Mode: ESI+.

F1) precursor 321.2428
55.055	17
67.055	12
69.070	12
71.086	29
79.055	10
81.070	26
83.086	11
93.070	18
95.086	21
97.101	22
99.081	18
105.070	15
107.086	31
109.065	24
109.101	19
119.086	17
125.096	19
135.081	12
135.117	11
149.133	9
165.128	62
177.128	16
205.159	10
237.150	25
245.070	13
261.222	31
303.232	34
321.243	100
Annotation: Level 3: related to the [M+H-2H2O]+ ion of 8-hydroxy-8-(3-octyloxiran-2-yl)octanoic acid, CCCCCCCCC1OC1C(O)CCCCCCC(=O)O, with +C2H2O (+42.0106 Da). That gives C20H33O3+. The scaffold is a hypothesis. Observed at 337 s.
Peaks: m/z 55.055 C4H7+ | m/z 67.055 C5H7+ | m/z 69.070 C5H9+ | m/z 71.086 C5H11+ | m/z 79.055 C6H7+ | m/z 81.070 C6H9+ | m/z 83.086 C6H11+ | m/z 93.070 C7H9+ | m/z 95.086 C7H11+ | m/z 97.101 C7H13+ | m/z 99.081 C6H11O+ | m/z 105.070 C8H9+ | m/z 107.086 C8H11+ | m/z 109.065 C7H9O+ | m/z 109.101 C8H13+ | m/z 119.086 C9H11+ | m/z 125.096 C8H13O+ | m/z 135.081 C9H11O+ | m/z 135.117 C10H15+ | m/z 149.133 C11H17+ | m/z 165.128 C11H17O+ | m/z 177.128 C12H17O+ | m/z 237.150 C14H21O3+ loss of C6H12 | m/z 261.222 C18H29O+ loss of C2H4O2 | m/z 303.232 C20H31O2+ loss of H2O | m/z 321.243 C20H33O3+ (precursor)

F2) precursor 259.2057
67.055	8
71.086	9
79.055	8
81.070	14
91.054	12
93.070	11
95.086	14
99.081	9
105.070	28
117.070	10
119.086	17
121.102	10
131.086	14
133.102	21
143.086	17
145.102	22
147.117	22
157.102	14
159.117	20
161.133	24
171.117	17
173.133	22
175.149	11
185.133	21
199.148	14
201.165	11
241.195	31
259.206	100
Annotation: The ion is C18H27O+. Confidence 1.00. Observed at 337 s.
Peaks: m/z 67.055 C5H7+ | m/z 71.086 C5H11+ | m/z 79.055 C6H7+ | m/z 81.070 C6H9+ | m/z 91.054 C7H7+ | m/z 93.070 C7H9+ | m/z 95.086 C7H11+ | m/z 99.081 C6H11O+ | m/z 105.070 C8H9+ | m/z 117.070 C9H9+ | m/z 119.086 C9H11+ | m/z 121.102 C9H13+ | m/z 131.086 C10H11+ | m/z 133.102 C10H13+ | m/z 143.086 C11H11+ | m/z 145.102 C11H13+ | m/z 147.117 C11H15+ | m/z 157.102 C12H13+ | m/z 159.117 C12H15+ | m/z 161.133 C12H17+ loss of C6H10O | m/z 171.117 C13H15+ loss of C5H12O | m/z 173.133 C13H17+ loss of C5H10O | m/z 175.149 C13H19+ loss of C5H8O | m/z 185.133 C14H17+ loss of C4H10O | m/z 199.148 C15H19+ loss of C3H8O | m/z 201.165 C15H21+ loss of C3H6O | m/z 241.195 C18H25+ loss of H2O | m/z 259.206 C18H27O+ (precursor)

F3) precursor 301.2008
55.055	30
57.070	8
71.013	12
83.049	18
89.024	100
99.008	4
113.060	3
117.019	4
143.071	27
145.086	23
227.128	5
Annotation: The ion is C16H29O5+. Class: Fatty Acyls. Confidence 0.95. Observed at 338 s.
Peaks: m/z 55.055 C4H7+ | m/z 57.070 C4H9+ | m/z 71.013 C3H3O2+ | m/z 83.049 C5H7O+ | m/z 89.024 C3H5O3+ | m/z 143.071 C7H11O3+ | m/z 145.086 C7H13O3+ | m/z 227.128 C12H19O4+ loss of C4H10O
Ranked candidates for C16H28O5 [M+H]+: 0.07 C=C(C)COC(CC(=O)OCCCC)C(=O)OCCCC (in silico) | 0.03 C=CCCOC(CC(=O)OCCCC)C(=O)OCCCC (in silico) | 0.90 none of these

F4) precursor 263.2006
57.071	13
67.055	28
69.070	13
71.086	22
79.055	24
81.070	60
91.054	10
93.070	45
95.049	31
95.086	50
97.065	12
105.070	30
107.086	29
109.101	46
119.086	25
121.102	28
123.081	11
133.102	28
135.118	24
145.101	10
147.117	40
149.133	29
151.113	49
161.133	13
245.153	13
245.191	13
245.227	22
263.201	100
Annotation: The ion is C17H27O2+. Confidence 1.00. Observed at 340 s.
Peaks: m/z 57.071 C4H9+ | m/z 67.055 C5H7+ | m/z 69.070 C5H9+ | m/z 71.086 C5H11+ | m/z 79.055 C6H7+ | m/z 81.070 C6H9+ | m/z 91.054 C7H7+ | m/z 93.070 C7H9+ | m/z 95.049 C6H7O+ | m/z 95.086 C7H11+ | m/z 97.065 C6H9O+ | m/z 105.070 C8H9+ | m/z 107.086 C8H11+ | m/z 109.101 C8H13+ | m/z 119.086 C9H11+ | m/z 121.102 C9H13+ | m/z 123.081 C8H11O+ | m/z 133.102 C10H13+ | m/z 135.118 C10H15+ | m/z 145.101 C11H13+ | m/z 147.117 C11H15+ | m/z 149.133 C11H17+ | m/z 151.113 C10H15O+ | m/z 161.133 C12H17+ | m/z 245.191 C17H25O+ loss of H2O | m/z 263.201 C17H27O2+ (precursor)

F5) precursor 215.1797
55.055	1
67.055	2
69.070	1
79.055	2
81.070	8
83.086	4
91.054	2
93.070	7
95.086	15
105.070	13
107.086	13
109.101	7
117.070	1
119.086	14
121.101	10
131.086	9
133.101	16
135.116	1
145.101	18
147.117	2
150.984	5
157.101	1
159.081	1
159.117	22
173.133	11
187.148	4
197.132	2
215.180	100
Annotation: The ion is C16H23+. Confidence 1.00. Observed at 346 s.
Peaks: m/z 55.055 C4H7+ | m/z 67.055 C5H7+ | m/z 69.070 C5H9+ | m/z 79.055 C6H7+ | m/z 81.070 C6H9+ | m/z 83.086 C6H11+ | m/z 91.054 C7H7+ | m/z 93.070 C7H9+ | m/z 95.086 C7H11+ | m/z 105.070 C8H9+ | m/z 107.086 C8H11+ | m/z 109.101 C8H13+ | m/z 117.070 C9H9+ loss of C7H14 | m/z 119.086 C9H11+ loss of C7H12 | m/z 121.101 C9H13+ loss of C7H10 | m/z 131.086 C10H11+ loss of C6H12 | m/z 133.101 C10H13+ loss of C6H10 | m/z 135.116 C10H15+ loss of C6H8 | m/z 145.101 C11H13+ loss of C5H10 | m/z 147.117 C11H15+ loss of C5H8 | m/z 157.101 C12H13+ loss of C4H10 | m/z 159.117 C12H15+ loss of C4H8 | m/z 173.133 C13H17+ loss of C3H6 | m/z 187.148 C14H19+ loss of C2H4 | m/z 215.180 C16H23+ (precursor)

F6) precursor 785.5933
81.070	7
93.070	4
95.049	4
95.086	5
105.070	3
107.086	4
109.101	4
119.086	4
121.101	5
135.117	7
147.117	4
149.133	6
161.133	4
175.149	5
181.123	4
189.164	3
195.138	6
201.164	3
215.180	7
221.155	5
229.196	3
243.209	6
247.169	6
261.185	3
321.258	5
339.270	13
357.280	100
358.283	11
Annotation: The ion is C48H81O8+. Class: Steroids and steroid derivatives. Confidence 1.00. Observed at 346 s.
Peaks: m/z 81.070 C6H9+ | m/z 95.086 C7H11+ | m/z 119.086 C9H11+ | m/z 121.101 C9H13+ | m/z 135.117 C10H15+ | m/z 149.133 C11H17+ | m/z 161.133 C12H17+ | m/z 175.149 C13H19+ | m/z 195.138 C12H19O2+ | m/z 215.180 C16H23+ | m/z 221.155 C14H21O2+ | m/z 247.169 C16H23O2+ | m/z 321.258 C24H33+ | m/z 339.270 C24H35O+ | m/z 357.280 C24H37O2+
Ranked candidates for C24H40O4 [2M+H]+: 0.30 Deoxycholic acid, CC(CCC(=O)O)C1CCC2C3CCC4CC(O)CCC4(C)C3CC(O)C12C | 0.14 ChenoDeoxyCholic acid, CC(CCC(=O)O)C1CCC2C3C(O)CC4CC(O)CCC4(C)C3CCC12C | 0.07 Hyodeoxycholic acid, CC(CCC(=O)O)C1CCC2C3CC(O)C4CC(O)CCC4(C)C3CCC12C | 0.04 1beta,3alpha-Dihydroxy-5beta-cholan-24-oic Acid, CC(CCC(=O)O)C1CCC2C3CCC4CC(O)CC(O)C4(C)C3CCC12C | 0.04 CC(CCC(=O)O)C1CCC2C3CCC4CC(O)CCC4(C)C3C(O)CC12C | 0.41 none of these

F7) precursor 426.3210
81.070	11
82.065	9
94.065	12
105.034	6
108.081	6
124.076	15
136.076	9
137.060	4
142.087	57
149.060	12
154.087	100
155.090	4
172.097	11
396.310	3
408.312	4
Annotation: Best ion formula, uncertain: C24H44NO5+. Confidence 0.69. Observed at 349 s.
Peaks: m/z 81.070 C6H9+ | m/z 82.065 C5H8N+ | m/z 94.065 C6H8N+ | m/z 105.034 C7H5O+ | m/z 108.081 C7H10N+ | m/z 124.076 C7H10NO+ | m/z 136.076 C8H10NO+ | m/z 142.087 C7H12NO2+ | m/z 149.060 C9H9O2+ | m/z 154.087 C8H12NO2+ | m/z 172.097 C8H14NO3+ | m/z 408.312 C24H42NO4+ loss of H2O

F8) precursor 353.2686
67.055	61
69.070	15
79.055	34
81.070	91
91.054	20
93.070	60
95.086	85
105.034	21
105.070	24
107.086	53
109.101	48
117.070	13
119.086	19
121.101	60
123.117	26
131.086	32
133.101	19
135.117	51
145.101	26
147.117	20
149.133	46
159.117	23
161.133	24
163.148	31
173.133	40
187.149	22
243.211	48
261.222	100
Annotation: Lipid MG 18:3 (C21H36O4, [M+H]+); chains and positions are not fixed. Confidence 0.93. Observed at 355 s.
Peaks: m/z 67.055 C5H7+ | m/z 69.070 C5H9+ | m/z 79.055 C6H7+ | m/z 81.070 C6H9+ | m/z 91.054 C7H7+ | m/z 93.070 C7H9+ | m/z 95.086 C7H11+ | m/z 105.034 C7H5O+ | m/z 105.070 C8H9+ | m/z 107.086 C8H11+ | m/z 109.101 C8H13+ | m/z 117.070 C9H9+ | m/z 119.086 C9H11+ | m/z 121.101 C9H13+ | m/z 123.117 C9H15+ | m/z 131.086 C10H11+ | m/z 133.101 C10H13+ | m/z 135.117 C10H15+ | m/z 145.101 C11H13+ | m/z 147.117 C11H15+ | m/z 149.133 C11H17+ | m/z 159.117 C12H15+ | m/z 161.133 C12H17+ | m/z 163.148 C12H19+ | m/z 173.133 C13H17+ | m/z 187.149 C14H19+ | m/z 243.211 C18H27+ | m/z 261.222 C18H29O+ loss of C3H8O3

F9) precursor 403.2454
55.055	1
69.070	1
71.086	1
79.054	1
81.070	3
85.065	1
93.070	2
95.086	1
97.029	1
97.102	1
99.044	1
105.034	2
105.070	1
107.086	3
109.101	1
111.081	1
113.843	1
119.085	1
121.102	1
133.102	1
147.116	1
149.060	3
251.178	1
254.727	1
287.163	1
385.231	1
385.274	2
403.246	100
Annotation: C22H36NaO5+; most likely C22H36O5 as [M+Na]+. No structure assigned. Confidence 1.00. Observed at 357 s.
Peaks: m/z 55.055 C4H7+ | m/z 69.070 C5H9+ | m/z 71.086 C5H11+ | m/z 79.054 C6H7+ | m/z 81.070 C6H9+ | m/z 85.065 C5H9O+ | m/z 93.070 C7H9+ | m/z 95.086 C7H11+ | m/z 97.029 C5H5O2+ | m/z 97.102 C7H13+ | m/z 99.044 C5H7O2+ | m/z 105.034 C7H5O+ | m/z 105.070 C8H9+ | m/z 107.086 C8H11+ | m/z 109.101 C8H13+ | m/z 111.081 C7H11O+ | m/z 119.085 C9H11+ | m/z 121.102 C9H13+ | m/z 133.102 C10H13+ | m/z 147.116 C11H15+ | m/z 149.060 C9H9O2+ | m/z 287.163 C16H24NaO3+ | m/z 403.246 C22H36NaO5+ (precursor)
Ranked candidates for C22H36O5 [M+Na]+: 0.26 Enisoprost, CCCCC(C)(O)CC=CC1C(O)CC(=O)C1CCC=CCCC(=O)OC | 0.04 CCCCC(O)(CO)CC=CC1CCC(=O)C1CC=CCCCC(=O)CO | 0.03 Dihomo-PGI2, CCCCCC(O)C=CC1C(O)CC2OC(=CCCCCCC(=O)O)CC21 | 0.03 CCC1OC(=O)CC(O)C(C)C(O)C(C)CC(C)C(=O)C=CC(C)=CC1C | 0.64 none of these

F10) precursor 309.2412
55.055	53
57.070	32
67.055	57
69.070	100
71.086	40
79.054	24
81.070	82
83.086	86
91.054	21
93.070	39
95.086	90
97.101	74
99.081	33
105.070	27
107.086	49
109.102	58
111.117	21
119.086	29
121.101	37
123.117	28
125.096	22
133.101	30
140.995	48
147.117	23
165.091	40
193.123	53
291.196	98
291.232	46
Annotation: The ion is C19H33O3+. Confidence 1.00. Observed at 358 s.
Peaks: m/z 55.055 C4H7+ | m/z 57.070 C4H9+ | m/z 67.055 C5H7+ | m/z 69.070 C5H9+ | m/z 71.086 C5H11+ | m/z 79.054 C6H7+ | m/z 81.070 C6H9+ | m/z 83.086 C6H11+ | m/z 91.054 C7H7+ | m/z 93.070 C7H9+ | m/z 95.086 C7H11+ | m/z 97.101 C7H13+ | m/z 99.081 C6H11O+ | m/z 105.070 C8H9+ | m/z 107.086 C8H11+ | m/z 109.102 C8H13+ | m/z 111.117 C8H15+ | m/z 119.086 C9H11+ | m/z 121.101 C9H13+ | m/z 123.117 C9H15+ | m/z 125.096 C8H13O+ | m/z 133.101 C10H13+ | m/z 147.117 C11H15+ | m/z 165.091 C10H13O2+ | m/z 193.123 C12H17O2+ | m/z 291.232 C19H31O2+ loss of H2O

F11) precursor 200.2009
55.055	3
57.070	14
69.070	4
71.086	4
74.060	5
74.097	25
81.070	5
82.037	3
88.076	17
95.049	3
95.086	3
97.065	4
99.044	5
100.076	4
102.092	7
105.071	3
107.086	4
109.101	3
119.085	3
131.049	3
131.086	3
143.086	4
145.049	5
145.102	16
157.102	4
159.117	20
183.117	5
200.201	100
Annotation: C12H26NO+; most likely C12H25NO as [M+H]+. No structure assigned. Confidence 0.90. Observed at 361 s.
Peaks: m/z 55.055 C4H7+ | m/z 57.070 C4H9+ | m/z 69.070 C5H9+ | m/z 71.086 C5H11+ | m/z 74.060 C3H8NO+ | m/z 74.097 C4H12N+ | m/z 81.070 C6H9+ | m/z 88.076 C4H10NO+ | m/z 95.086 C7H11+ | m/z 97.065 C6H9O+ | m/z 100.076 C5H10NO+ | m/z 102.092 C5H12NO+ loss of C7H14 | m/z 107.086 C8H11+ loss of C4H15NO | m/z 109.101 C8H13+ loss of C4H13NO | m/z 200.201 C12H26NO+ (precursor)
Ranked candidates for C12H25NO [M+H]+: 0.22 N,N-diethyloctanamide, CCCCCCCC(=O)N(CC)CC | 0.16 Dodecanamide, CCCCCCCCCCCC(N)=O | 0.62 none of these

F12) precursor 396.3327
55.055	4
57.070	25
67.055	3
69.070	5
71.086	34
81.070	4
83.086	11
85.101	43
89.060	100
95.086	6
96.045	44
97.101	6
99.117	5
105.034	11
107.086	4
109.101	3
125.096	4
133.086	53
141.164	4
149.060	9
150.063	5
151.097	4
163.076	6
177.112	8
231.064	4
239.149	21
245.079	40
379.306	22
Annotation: The ion is C20H46NO6+. Confidence 0.99. Observed at 365 s.
Peaks: m/z 57.070 C4H9+ | m/z 69.070 C5H9+ | m/z 71.086 C5H11+ | m/z 83.086 C6H11+ | m/z 85.101 C6H13+ | m/z 89.060 C4H9O2+ | m/z 95.086 C7H11+ | m/z 97.101 C7H13+ | m/z 99.117 C7H15+ | m/z 105.034 C7H5O+ | m/z 107.086 C8H11+ | m/z 125.096 C8H13O+ | m/z 133.086 C6H13O3+ | m/z 151.097 C6H15O4+ | m/z 177.112 C8H17O4+ | m/z 239.149 C10H23O6+ | m/z 379.306 C20H43O6+ loss of NH3

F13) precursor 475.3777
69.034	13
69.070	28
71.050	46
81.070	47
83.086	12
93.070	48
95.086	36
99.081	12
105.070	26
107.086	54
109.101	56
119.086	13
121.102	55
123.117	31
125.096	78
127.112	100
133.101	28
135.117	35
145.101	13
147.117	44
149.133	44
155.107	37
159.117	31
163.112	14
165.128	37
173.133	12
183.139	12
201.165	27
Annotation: The ion is C30H51O4+. Class: Prenol lipids. Confidence 1.00. Observed at 370 s.
Peaks: m/z 69.034 C4H5O+ | m/z 69.070 C5H9+ | m/z 71.050 C4H7O+ | m/z 81.070 C6H9+ | m/z 83.086 C6H11+ | m/z 93.070 C7H9+ | m/z 95.086 C7H11+ | m/z 99.081 C6H11O+ | m/z 105.070 C8H9+ | m/z 107.086 C8H11+ | m/z 109.101 C8H13+ | m/z 119.086 C9H11+ | m/z 121.102 C9H13+ | m/z 123.117 C9H15+ | m/z 125.096 C8H13O+ | m/z 127.112 C8H15O+ | m/z 133.101 C10H13+ | m/z 135.117 C10H15+ | m/z 145.101 C11H13+ | m/z 147.117 C11H15+ | m/z 149.133 C11H17+ | m/z 155.107 C9H15O2+ | m/z 159.117 C12H15+ | m/z 163.112 C11H15O+ | m/z 165.128 C11H17O+ | m/z 173.133 C13H17+ | m/z 183.139 C11H19O2+ | m/z 201.165 C15H21+

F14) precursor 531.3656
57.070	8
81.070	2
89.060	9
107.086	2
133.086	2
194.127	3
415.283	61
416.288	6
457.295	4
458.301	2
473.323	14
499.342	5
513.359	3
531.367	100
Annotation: C30H52NaO6+; most likely C30H52O6 as [M+Na]+. No structure assigned. Confidence 0.99. Observed at 375 s.
Peaks: m/z 57.070 C4H9+ | m/z 415.283 C24H40NaO4+ | m/z 457.295 C26H42NaO5+ loss of C4H10O | m/z 473.323 C27H46NaO5+ loss of C3H6O | m/z 499.342 C29H48NaO5+ loss of CH4O | m/z 531.367 C30H52NaO6+ (precursor)
Ranked candidates for C30H52O6 [M+Na]+: 0.07 CC1CCC(=O)C(C)(CCC(O)C(C)(C)O)C1CCC1(C)C(C)CCC2OC3(O)CCC21OC3(C)C | 0.05 CC1=C(CCC2C(C)(O)CCC3OC(C)(C)C(O)CCC32C)C(C)(CC=CC(C)(C)OO)C(O)CC1 | 0.88 none of these

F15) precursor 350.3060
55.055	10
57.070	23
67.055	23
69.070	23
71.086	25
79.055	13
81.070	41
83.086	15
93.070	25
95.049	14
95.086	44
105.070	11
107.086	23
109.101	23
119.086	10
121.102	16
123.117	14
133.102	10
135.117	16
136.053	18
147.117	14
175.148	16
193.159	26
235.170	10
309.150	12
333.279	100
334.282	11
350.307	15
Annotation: The ion is C22H40NO2+. Confidence 1.00. Observed at 377 s.
Peaks: m/z 55.055 C4H7+ | m/z 57.070 C4H9+ | m/z 67.055 C5H7+ | m/z 69.070 C5H9+ | m/z 71.086 C5H11+ | m/z 79.055 C6H7+ | m/z 81.070 C6H9+ | m/z 83.086 C6H11+ | m/z 93.070 C7H9+ | m/z 95.049 C6H7O+ | m/z 95.086 C7H11+ | m/z 105.070 C8H9+ | m/z 107.086 C8H11+ | m/z 109.101 C8H13+ | m/z 119.086 C9H11+ | m/z 121.102 C9H13+ | m/z 123.117 C9H15+ | m/z 133.102 C10H13+ | m/z 135.117 C10H15+ | m/z 136.053 C8H8O2+• | m/z 147.117 C11H15+ | m/z 175.148 C13H19+ | m/z 193.159 C13H21O+ | m/z 235.170 C15H23O2+ | m/z 333.279 C22H37O2+ loss of NH3 | m/z 350.307 C22H40NO2+ (precursor)

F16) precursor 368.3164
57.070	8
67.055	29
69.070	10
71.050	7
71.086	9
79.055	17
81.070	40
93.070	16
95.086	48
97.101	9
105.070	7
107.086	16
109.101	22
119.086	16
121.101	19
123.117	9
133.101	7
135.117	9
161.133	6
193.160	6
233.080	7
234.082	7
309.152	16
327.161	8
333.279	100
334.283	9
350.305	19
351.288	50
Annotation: C22H42NO3+; most likely C22H38O3 as [M+NH4]+. No structure assigned. Confidence 0.95. Observed at 378 s.
Peaks: m/z 57.070 C4H9+ | m/z 67.055 C5H7+ | m/z 69.070 C5H9+ | m/z 71.050 C4H7O+ | m/z 71.086 C5H11+ | m/z 79.055 C6H7+ | m/z 81.070 C6H9+ | m/z 93.070 C7H9+ | m/z 95.086 C7H11+ | m/z 97.101 C7H13+ | m/z 105.070 C8H9+ | m/z 107.086 C8H11+ | m/z 109.101 C8H13+ | m/z 119.086 C9H11+ | m/z 121.101 C9H13+ | m/z 123.117 C9H15+ | m/z 133.101 C10H13+ | m/z 135.117 C10H15+ | m/z 161.133 C12H17+ | m/z 333.279 C22H37O2+ loss of H2O + NH3 | m/z 350.305 C22H40NO2+ loss of H2O | m/z 351.288 C22H39O3+ loss of NH3

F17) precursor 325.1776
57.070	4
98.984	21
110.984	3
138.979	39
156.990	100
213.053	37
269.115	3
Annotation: C14H30O6P+; most likely C14H29O6P as [M+H]+. No structure assigned. Class: Organic phosphonic acids and derivatives. Confidence 0.90. Observed at 378 s.
Peaks: m/z 98.984 H4O4P+ | m/z 138.979 C2H4O5P+ | m/z 156.990 C2H6O6P+ | m/z 213.053 C6H14O6P+

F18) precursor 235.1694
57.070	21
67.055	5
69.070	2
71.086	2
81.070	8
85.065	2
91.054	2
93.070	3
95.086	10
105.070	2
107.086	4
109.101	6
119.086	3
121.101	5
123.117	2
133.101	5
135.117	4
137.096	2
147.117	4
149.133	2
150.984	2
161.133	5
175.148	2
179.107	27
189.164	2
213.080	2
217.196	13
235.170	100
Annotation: C15H23O2+; most likely C15H22O2 as [M+H]+. No structure assigned. Confidence 0.98. Observed at 380 s.
Peaks: m/z 57.070 C4H9+ | m/z 67.055 C5H7+ | m/z 69.070 C5H9+ | m/z 71.086 C5H11+ | m/z 81.070 C6H9+ | m/z 85.065 C5H9O+ | m/z 91.054 C7H7+ | m/z 93.070 C7H9+ | m/z 95.086 C7H11+ | m/z 105.070 C8H9+ | m/z 107.086 C8H11+ | m/z 109.101 C8H13+ | m/z 119.086 C9H11+ | m/z 121.101 C9H13+ | m/z 123.117 C9H15+ | m/z 133.101 C10H13+ | m/z 135.117 C10H15+ | m/z 137.096 C9H13O+ loss of C6H10O | m/z 147.117 C11H15+ loss of C4H8O2 | m/z 149.133 C11H17+ loss of C4H6O2 | m/z 161.133 C12H17+ loss of C3H6O2 | m/z 175.148 C13H19+ loss of C2H4O2 | m/z 179.107 C11H15O2+ loss of C4H8 | m/z 189.164 C14H21+ loss of CH2O2 | m/z 235.170 C15H23O2+ (precursor)
Ranked candidates for C15H22O2 [M+H]+: 0.22 3,5-Ditert-butyl-4-hydroxybenzaldehyde, CC(C)(C)c1cc(C=O)cc(C(C)(C)C)c1O | 0.13 3,5-Di-tert-butylsalicylaldehyde, CC(C)(C)c1cc(C=O)c(O)c(C(C)(C)C)c1 | 0.04 3,5-Di-tert-butylbenzoic acid, CC(C)(C)c1cc(C(=O)O)cc(C(C)(C)C)c1 | 0.61 none of these

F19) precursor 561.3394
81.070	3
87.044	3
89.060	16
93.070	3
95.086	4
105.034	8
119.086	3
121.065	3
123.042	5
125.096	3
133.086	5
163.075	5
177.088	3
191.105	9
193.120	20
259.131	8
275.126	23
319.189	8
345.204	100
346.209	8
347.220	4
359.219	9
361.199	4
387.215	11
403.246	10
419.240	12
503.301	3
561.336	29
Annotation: C30H50NaO8+; most likely C30H50O8 as [M+Na]+. No structure assigned. Confidence 0.92. Observed at 382 s.
Peaks: m/z 95.086 C7H11+ | m/z 105.034 C7H5O+ | m/z 123.042 C5H8NaO2+ | m/z 163.075 C10H11O2+ | m/z 191.105 C10H16NaO2+ | m/z 193.120 C10H18NaO2+ | m/z 259.131 C14H20NaO3+ | m/z 275.126 C14H20NaO4+ | m/z 319.189 C17H28NaO4+ | m/z 345.204 C19H30NaO4+ | m/z 359.219 C20H32NaO4+ | m/z 361.199 C19H30NaO5+ | m/z 387.215 C21H32NaO5+ | m/z 403.246 C22H36NaO5+ | m/z 419.240 C22H36NaO6+ | m/z 561.336 C30H50NaO8+ (precursor)

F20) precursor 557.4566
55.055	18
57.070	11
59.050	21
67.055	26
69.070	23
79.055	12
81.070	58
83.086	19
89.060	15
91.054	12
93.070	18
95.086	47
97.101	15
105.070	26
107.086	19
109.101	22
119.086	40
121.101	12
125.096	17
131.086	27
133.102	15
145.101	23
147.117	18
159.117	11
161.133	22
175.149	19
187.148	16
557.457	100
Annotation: The ion is C36H61O4+. Confidence 1.00. Observed at 382 s.
Peaks: m/z 55.055 C4H7+ | m/z 57.070 C4H9+ | m/z 59.050 C3H7O+ | m/z 67.055 C5H7+ | m/z 69.070 C5H9+ | m/z 79.055 C6H7+ | m/z 81.070 C6H9+ | m/z 83.086 C6H11+ | m/z 91.054 C7H7+ | m/z 93.070 C7H9+ | m/z 95.086 C7H11+ | m/z 97.101 C7H13+ | m/z 105.070 C8H9+ | m/z 107.086 C8H11+ | m/z 109.101 C8H13+ | m/z 119.086 C9H11+ | m/z 121.101 C9H13+ | m/z 125.096 C8H13O+ | m/z 131.086 C10H11+ | m/z 133.102 C10H13+ | m/z 145.101 C11H13+ | m/z 147.117 C11H15+ | m/z 159.117 C12H15+ | m/z 161.133 C12H17+ | m/z 175.149 C13H19+ | m/z 187.148 C14H19+ | m/z 557.457 C36H61O4+ (precursor)

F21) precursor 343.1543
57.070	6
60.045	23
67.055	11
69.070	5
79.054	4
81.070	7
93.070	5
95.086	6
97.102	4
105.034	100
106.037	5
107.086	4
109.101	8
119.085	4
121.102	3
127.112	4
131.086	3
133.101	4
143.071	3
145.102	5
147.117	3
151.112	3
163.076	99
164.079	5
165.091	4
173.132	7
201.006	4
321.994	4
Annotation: The ion is C20H23O5+. Class: Benzene and substituted derivatives. Confidence 0.99. Observed at 383 s.
Peaks: m/z 57.070 C4H9+ | m/z 67.055 C5H7+ | m/z 69.070 C5H9+ | m/z 79.054 C6H7+ | m/z 81.070 C6H9+ | m/z 93.070 C7H9+ | m/z 95.086 C7H11+ | m/z 105.034 C7H5O+ | m/z 107.086 C8H11+ | m/z 109.101 C8H13+ | m/z 119.085 C9H11+ | m/z 127.112 C8H15O+ | m/z 145.102 C11H13+ | m/z 163.076 C10H11O2+ | m/z 173.132 C13H17+
Ranked candidates for C20H22O5 [M+H]+: 0.30 Di(propylene glycol) dibenzoate, CC(COCC(C)OC(=O)c1ccccc1)OC(=O)c1ccccc1 | 0.22 2-(2-benzoyloxypropoxy)propyl benzoate, CC(COC(=O)c1ccccc1)OCC(C)OC(=O)c1ccccc1 | 0.12 3-(3-benzoyloxypropoxy)propyl benzoate, O=C(OCCCOCCCOC(=O)c1ccccc1)c1ccccc1 | 0.06 2-(1-benzoyloxypropan-2-yloxy)propyl benzoate, CC(COC(=O)c1ccccc1)OC(C)COC(=O)c1ccccc1 | 0.30 none of these

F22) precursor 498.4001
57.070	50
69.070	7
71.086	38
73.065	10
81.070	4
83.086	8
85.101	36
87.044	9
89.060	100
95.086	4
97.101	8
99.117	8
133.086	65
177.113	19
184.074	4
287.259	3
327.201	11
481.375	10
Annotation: C25H56NO8+; most likely C25H52O8 as [M+NH4]+. No structure assigned. Class: Organooxygen compounds. Confidence 0.98. Observed at 384 s.
Peaks: m/z 57.070 C4H9+ | m/z 69.070 C5H9+ | m/z 71.086 C5H11+ | m/z 73.065 C4H9O+ | m/z 83.086 C6H11+ | m/z 85.101 C6H13+ | m/z 87.044 C4H7O2+ | m/z 89.060 C4H9O2+ | m/z 95.086 C7H11+ | m/z 97.101 C7H13+ | m/z 99.117 C7H15+ | m/z 133.086 C6H13O3+ | m/z 177.113 C8H17O4+ | m/z 327.201 C14H31O8+ | m/z 481.375 C25H53O8+ loss of NH3
Ranked candidates for C25H52O8 [M+NH4]+: 0.47 CCCCCCCCCCCOCCOCCOCCOCCOCCOCCOCCO | 0.53 none of these

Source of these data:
Species: Homo sapiens
MS platform: Q Exactive
Sample: material: feces; extract: 90% ethanol; swab type: S2; method: C18 RP-UHPLC Q Exactive positive
Dataset: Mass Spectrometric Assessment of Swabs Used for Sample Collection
